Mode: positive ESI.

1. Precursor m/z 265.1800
{"x": [79.0545,81.0702,83.0494,93.0700,95.0856,97.0651,107.0855,109.1014,111.0442,119.0857,121.1011,135.1170,149.1327,191.1796,209.1904,232.1252,247.1492,265.1812], "RelativeIntensity": [22.99,49.68,41.19,39.36,60.11,20.85,33.81,44.92,100.00,16.32,43.65,32.32,16.05,18.01,49.37,18.65,29.76,43.26], "ion": ["C6H7+","C6H9+","C5H7O+","C7H9+","C7H11+","C6H9O+","C8H11+","C8H13+","C6H7O2+","C9H11+","C9H13+","C10H15+","C11H17+","C14H23+","C14H25O+","","","C16H25O3+ precursor"]}
-> Ion formula C16H25O3+; adduct and structure open. (p = 0.99). RT = 10.2 min

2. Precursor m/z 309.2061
{"x": [83.0858,85.0285,95.0857,97.1013,107.0857,109.1013,119.0857,133.1013,147.1167,161.1325,175.1120,179.1067,193.1227,209.1173,221.1172,249.1852,277.1801,277.2161], "RelativeIntensity": [21.04,28.34,35.03,64.65,26.93,34.23,24.82,56.79,38.82,24.79,21.37,22.96,38.99,65.82,47.73,23.55,100.00,46.70], "ion": ["C6H11+","C4H5O2+","C7H11+","C7H13+","C8H11+","C8H13+","C9H11+","C10H13+","C11H15+","C12H17+","C12H15O+","C11H15O2+","C12H17O2+","C12H17O3+","C13H17O3+","C16H25O2+","C17H25O3+",""]}
-> Ion formula C18H29O4+; adduct and structure open. (p = 0.99). RT = 10.2 min

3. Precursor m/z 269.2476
{"x": [81.0701,83.0858,85.0650,95.0856,107.0857,109.1013,111.1169,121.1012,123.1168,127.1120,135.1167,137.1325,149.1325,163.1484,177.1641,191.1796,209.1902,237.1851], "RelativeIntensity": [30.10,24.26,26.68,49.29,27.20,100.00,16.76,31.32,67.38,19.89,32.18,29.17,28.12,20.65,19.62,51.27,21.29,19.26], "ion": ["C6H9+","C6H11+","C5H9O+","C7H11+","C8H11+","C8H13+","C8H15+","C9H13+","C9H15+","C8H15O+","C10H15+","C10H17+","","","","C14H23+","C14H25O+",""]}
-> Likely formula C17H32O2 ([M+H]+, ion C17H33O2+). (p = 0.76). RT = 10.2 min

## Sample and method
Source given for the study: environmental samples
Sample metadata: method: laboratory 1; extract: PPL solid-phase extraction; material: marine dissolved organic matter, PPL extract
Data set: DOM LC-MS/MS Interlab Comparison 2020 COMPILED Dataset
